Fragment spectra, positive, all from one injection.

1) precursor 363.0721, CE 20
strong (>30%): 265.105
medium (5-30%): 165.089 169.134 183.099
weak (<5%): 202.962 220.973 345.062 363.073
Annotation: Ion C12H20NaO9S+, likely [M+Na]+ of C12H20O9S; structure open. (p = 0.99).
Fragment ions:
- 363.073 C12H20NaO9S+ (precursor)
- 265.105 C12H18NaO5+
- 183.099 C8H16NaO3+
- 165.089 C8H14NaO2+

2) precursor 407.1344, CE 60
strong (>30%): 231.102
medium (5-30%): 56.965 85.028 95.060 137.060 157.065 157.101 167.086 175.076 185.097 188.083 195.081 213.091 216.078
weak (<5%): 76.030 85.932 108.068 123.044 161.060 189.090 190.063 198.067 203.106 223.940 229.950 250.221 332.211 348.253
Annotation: Ion C20H23O9+, likely [M+H]+ of C20H22O9; structure open. (p = 0.92).
Fragment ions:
- 231.102 C14H15O3+
- 216.078 C13H12O3+•
- 213.091 C14H13O2+
- 203.106 C13H15O2+
- 195.081 C14H11O+
- 188.083 C12H12O2+•
- 185.097 C13H13O+
- 175.076 C11H11O2+
- 167.086 C13H11+
- 161.060 C10H9O2+
- 157.101 C12H13+
- 157.065 C11H9O+
- 137.060 C8H9O2+
- 85.028 C4H5O2+

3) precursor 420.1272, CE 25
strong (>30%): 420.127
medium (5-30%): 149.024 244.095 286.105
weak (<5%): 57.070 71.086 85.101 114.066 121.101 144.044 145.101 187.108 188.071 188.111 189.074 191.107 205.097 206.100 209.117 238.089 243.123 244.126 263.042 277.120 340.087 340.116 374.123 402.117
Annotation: Ion formula C15H27KNO10+; adduct and structure open. This ion alone may not settle the call. (p = 0.95).
Fragment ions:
- 420.127 C15H27KNO10+ (precursor)
- 402.117 C15H25KNO9+
- 340.116 C14H23KNO6+
- 286.105 C11H21KNO5+
- 277.120 C14H22KO3+
- 244.095 C9H19KNO4+
- 243.123 C12H19O5+
- 209.117 C12H17O3+
- 191.107 C12H15O2+
- 188.071 C11H10NO2+
- 149.024 C8H5O3+
- 145.101 C11H13+
- 144.044 C9H6NO+
- 121.101 C9H13+
- 85.101 C6H13+
- 71.086 C5H11+
- 57.070 C4H9+

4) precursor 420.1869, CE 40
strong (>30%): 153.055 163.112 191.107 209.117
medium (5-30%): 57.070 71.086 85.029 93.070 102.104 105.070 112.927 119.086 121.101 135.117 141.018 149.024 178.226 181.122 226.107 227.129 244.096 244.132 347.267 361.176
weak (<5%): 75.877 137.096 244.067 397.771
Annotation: Ion C18H30NO10+, likely [M+NH4]+ of C18H26O10; structure open. (p = 0.93).
Fragment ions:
- 244.067 C6H14NO9+
- 227.129 C12H19O4+
- 226.107 C11H16NO4+
- 209.117 C12H17O3+
- 191.107 C12H15O2+
- 181.122 C11H17O2+
- 163.112 C11H15O+
- 153.055 C8H9O3+
- 149.024 C8H5O3+
- 141.018 C6H5O4+
- 135.117 C10H15+
- 121.101 C9H13+
- 119.086 C9H11+
- 105.070 C8H9+
- 93.070 C7H9+
- 85.029 C4H5O2+
- 71.086 C5H11+
- 57.070 C4H9+

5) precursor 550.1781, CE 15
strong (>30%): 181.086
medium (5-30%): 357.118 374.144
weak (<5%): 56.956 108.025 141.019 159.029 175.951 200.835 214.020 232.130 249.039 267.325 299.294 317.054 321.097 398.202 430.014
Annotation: Ion C22H32NO15+, likely [M+NH4]+ of C22H28O15; structure open. (p = 0.95).
Fragment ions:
- 374.144 C16H24NO9+
- 357.118 C16H21O9+
- 321.097 C16H17O7+
- 181.086 C10H13O3+
- 159.029 C6H7O5+
- 141.019 C6H5O4+

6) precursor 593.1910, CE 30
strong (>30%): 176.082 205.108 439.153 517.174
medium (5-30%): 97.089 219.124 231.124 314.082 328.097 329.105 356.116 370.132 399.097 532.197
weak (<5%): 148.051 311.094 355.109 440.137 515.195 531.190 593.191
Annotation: Formula only (level 4): C24H26F2N8O8, [M+H]+.
Fragment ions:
- 593.191 C24H27F2N8O8+ (precursor)
- 532.197 C23H27FN7O7+
- 205.108 C10H13N4O+
- 176.082 C9H10N3O+

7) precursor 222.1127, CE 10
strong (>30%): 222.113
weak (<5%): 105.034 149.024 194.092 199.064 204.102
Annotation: Ion formula C12H16NO3+; adduct and structure open. (p = 0.99).
Fragment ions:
- 222.113 C12H16NO3+ (precursor)
- 204.102 C12H14NO2+
- 149.024 C8H5O3+
- 105.034 C7H5O+

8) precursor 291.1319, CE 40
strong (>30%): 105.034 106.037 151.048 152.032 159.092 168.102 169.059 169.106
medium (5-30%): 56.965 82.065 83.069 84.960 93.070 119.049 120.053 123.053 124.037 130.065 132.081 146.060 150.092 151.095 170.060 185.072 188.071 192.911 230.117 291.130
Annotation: Ion C13H20N2NaO4+, likely [M+Na]+ of C13H20N2O4; structure open. (p = 0.98).
Fragment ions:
- 291.130 C13H20N2NaO4+ (precursor)
- 230.117 C12H17NNaO2+
- 188.071 C11H10NO2+
- 185.072 C11H9N2O+
- 169.059 C5H10N2NaO3+
- 168.102 C9H14NO2+
- 159.092 C10H11N2+
- 152.032 C5H7NNaO3+
- 151.048 C5H8N2NaO2+
- 150.092 C9H12NO+
- 146.060 C9H8NO+
- 132.081 C9H10N+
- 130.065 C9H8N+
- 124.037 C4H7NNaO2+
- 123.053 C4H8N2NaO+
- 119.049 C8H7O+
- 105.034 C7H5O+
- 93.070 C7H9+
- 82.065 C5H8N+

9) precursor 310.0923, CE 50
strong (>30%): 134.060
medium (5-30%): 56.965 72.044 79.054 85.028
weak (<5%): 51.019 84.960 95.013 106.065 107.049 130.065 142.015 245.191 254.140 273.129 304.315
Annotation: Ion C14H16NO7+, likely [M+H]+ of C14H15NO7; structure open. (p = 0.91).
Possible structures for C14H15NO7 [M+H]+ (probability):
- O=C(Oc1c[nH]c2ccccc12)C1OC(O)(CO)C(O)C1O, p=0.28
- Indoxyl-beta-glucuronide, O=C(O)C1OC(Oc2c[nH]c3ccccc23)C(O)C(O)C1O, p=0.14
- none of these, p=0.58
Fragment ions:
- 134.060 C8H8NO+
- 130.065 C9H8N+
- 107.049 C7H7O+
- 95.013 C5H3O2+
- 85.028 C4H5O2+
- 79.054 C6H7+
- 72.044 C3H6NO+

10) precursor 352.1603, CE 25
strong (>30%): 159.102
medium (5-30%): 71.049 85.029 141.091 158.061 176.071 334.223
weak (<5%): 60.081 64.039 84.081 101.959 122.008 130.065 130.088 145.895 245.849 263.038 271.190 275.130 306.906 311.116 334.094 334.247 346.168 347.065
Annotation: Ion C14H26NO9+, likely [M+NH4]+ of C14H22O9; structure open. Likely class: Organooxygen compounds. (p = 0.95).
Fragment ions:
- 176.071 C10H10NO2+
- 159.102 C8H15O3+
- 158.061 C10H8NO+
- 141.091 C8H13O2+
- 85.029 C4H5O2+
- 71.049 C4H7O+

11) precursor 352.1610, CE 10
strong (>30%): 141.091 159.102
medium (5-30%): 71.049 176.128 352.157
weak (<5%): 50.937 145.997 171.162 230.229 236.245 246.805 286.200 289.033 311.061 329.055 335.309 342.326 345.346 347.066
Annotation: Ion C14H26NO9+, likely [M+NH4]+ of C14H22O9; structure open. This ion alone may not settle the call. (p = 0.91).
Fragment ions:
- 352.157 C14H26NO9+ (precursor)
- 176.128 C8H18NO3+
- 159.102 C8H15O3+
- 141.091 C8H13O2+
- 71.049 C4H7O+

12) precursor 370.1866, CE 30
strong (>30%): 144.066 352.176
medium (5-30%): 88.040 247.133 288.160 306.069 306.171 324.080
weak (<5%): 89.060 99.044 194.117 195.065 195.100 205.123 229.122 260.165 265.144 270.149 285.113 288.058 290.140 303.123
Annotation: Ion C18H28NO7+, likely [M+H]+ of C18H27NO7; structure open. (p = 0.83).
Fragment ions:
- 352.176 C18H26NO6+
- 306.171 C17H24NO4+
- 288.160 C17H22NO3+
- 247.133 C15H19O3+
- 144.066 C6H10NO3+
- 88.040 C3H6NO2+

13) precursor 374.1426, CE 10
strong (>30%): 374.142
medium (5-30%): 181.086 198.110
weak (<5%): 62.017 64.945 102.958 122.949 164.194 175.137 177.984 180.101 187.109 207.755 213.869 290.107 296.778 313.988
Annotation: Ion formula C14H25NNaO9+; adduct and structure open. This ion alone may not settle the call. (p = 0.96).
Fragment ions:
- 374.142 C14H25NNaO9+ (precursor)
- 198.110 C8H17NNaO3+
- 187.109 C11H16NaO+
- 181.086 C10H13O3+

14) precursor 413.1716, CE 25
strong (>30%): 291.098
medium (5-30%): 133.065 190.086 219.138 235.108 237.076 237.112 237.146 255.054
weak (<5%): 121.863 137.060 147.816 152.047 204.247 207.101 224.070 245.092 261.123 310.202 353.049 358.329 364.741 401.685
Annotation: Ion C22H25N2O6+, likely [M+H]+ of C22H24N2O6; structure open. (p = 0.91).
Possible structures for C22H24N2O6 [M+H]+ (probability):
- O=C(O)CN1C(=O)C(NC(CC(O)c2ccccc2)C(=O)O)CCc2ccccc21 (in silico), p=0.17
- none of these, p=0.83
Fragment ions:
- 291.098 C14H15N2O5+
- 245.092 C13H13N2O3+
- 237.112 C13H17O4+
- 237.076 C12H13O5+
- 235.108 C12H15N2O3+
- 219.138 C14H19O2+
- 190.086 C11H12NO2+
- 133.065 C9H9O+

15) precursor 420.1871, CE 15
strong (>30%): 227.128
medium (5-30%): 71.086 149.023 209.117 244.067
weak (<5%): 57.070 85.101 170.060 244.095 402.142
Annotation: Ion C18H30NO10+, likely [M+NH4]+ of C18H26O10; structure open. (p = 0.97).
Fragment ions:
- 244.067 C6H14NO9+
- 227.128 C12H19O4+
- 209.117 C12H17O3+
- 149.023 C8H5O3+
- 71.086 C5H11+

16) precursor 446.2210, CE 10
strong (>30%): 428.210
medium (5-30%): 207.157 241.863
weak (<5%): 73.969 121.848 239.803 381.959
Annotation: Ion formula C21H36NO7S+; adduct and structure open. This ion alone may not settle the call. (p = 0.92).
Fragment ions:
- 428.210 C21H34NO6S+

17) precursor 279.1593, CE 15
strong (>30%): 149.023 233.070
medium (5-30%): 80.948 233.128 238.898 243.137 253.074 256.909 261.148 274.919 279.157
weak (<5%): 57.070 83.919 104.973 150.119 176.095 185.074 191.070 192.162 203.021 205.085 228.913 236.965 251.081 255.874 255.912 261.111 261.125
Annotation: Ion C16H23O4+, likely [M+H]+ of C16H22O4; structure open. (p = 0.95).
Possible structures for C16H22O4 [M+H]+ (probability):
- Dibutyl phthalate, CCCCOC(=O)c1ccccc1C(=O)OCCCC, p=0.32
- O=C1CCC2(CC1)OOC1(O2)C2CC3CC(C2)CC1C3, p=0.08
- Diisobutyl phthalate, CC(C)COC(=O)c1ccccc1C(=O)OCC(C)C, p=0.07
- Butyl isobutyl phthalate, CCCCOC(=O)c1ccccc1C(=O)OCC(C)C, p=0.05
- none of these, p=0.48
Fragment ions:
- 279.157 C16H23O4+ (precursor)
- 261.148 C16H21O3+
- 149.023 C8H5O3+
- 57.070 C4H9+

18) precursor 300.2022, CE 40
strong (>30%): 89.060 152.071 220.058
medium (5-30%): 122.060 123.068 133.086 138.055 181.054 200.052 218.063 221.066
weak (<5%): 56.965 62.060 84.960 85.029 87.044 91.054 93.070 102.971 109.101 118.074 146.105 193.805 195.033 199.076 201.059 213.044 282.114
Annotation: Ion formula C12H30NO7+; adduct and structure open. Likely class: Organooxygen compounds. (p = 0.98).
Fragment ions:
- 152.071 C8H10NO2+
- 133.086 C6H13O3+
- 89.060 C4H9O2+

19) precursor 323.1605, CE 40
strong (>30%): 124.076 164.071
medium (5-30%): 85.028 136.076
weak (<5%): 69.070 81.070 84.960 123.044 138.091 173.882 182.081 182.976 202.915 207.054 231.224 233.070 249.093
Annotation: Ion formula C16H23N2O5+; adduct and structure open. (p = 0.98).
Fragment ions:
- 182.081 C9H12NO3+
- 164.071 C9H10NO2+
- 136.076 C8H10NO+
- 124.076 C7H10NO+
- 85.028 C4H5O2+

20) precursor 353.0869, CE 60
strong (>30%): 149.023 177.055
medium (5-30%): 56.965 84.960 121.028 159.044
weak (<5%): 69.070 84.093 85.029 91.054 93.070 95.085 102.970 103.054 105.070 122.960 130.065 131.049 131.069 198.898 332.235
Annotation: Ion formula C16H17O9+; adduct and structure open. (p = 0.99).
Fragment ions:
- 177.055 C10H9O3+
- 159.044 C10H7O2+
- 149.023 C8H5O3+
- 121.028 C7H5O2+
- 95.085 C7H11+
- 85.029 C4H5O2+

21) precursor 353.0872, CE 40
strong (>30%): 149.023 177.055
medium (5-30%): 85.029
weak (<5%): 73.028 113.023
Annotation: Ion formula C16H17O9+; adduct and structure open. (p = 0.99).
Fragment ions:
- 177.055 C10H9O3+
- 149.023 C8H5O3+
- 85.029 C4H5O2+

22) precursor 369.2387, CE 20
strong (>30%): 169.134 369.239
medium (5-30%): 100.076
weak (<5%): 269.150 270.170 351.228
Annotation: Tentative composition C19H33N2O5+. (p = 0.90).
Fragment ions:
- 369.239 C19H33N2O5+ (precursor)
- 169.134 C9H17N2O+
- 100.076 C5H10NO+

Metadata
Study organism: Homo sapiens
Study: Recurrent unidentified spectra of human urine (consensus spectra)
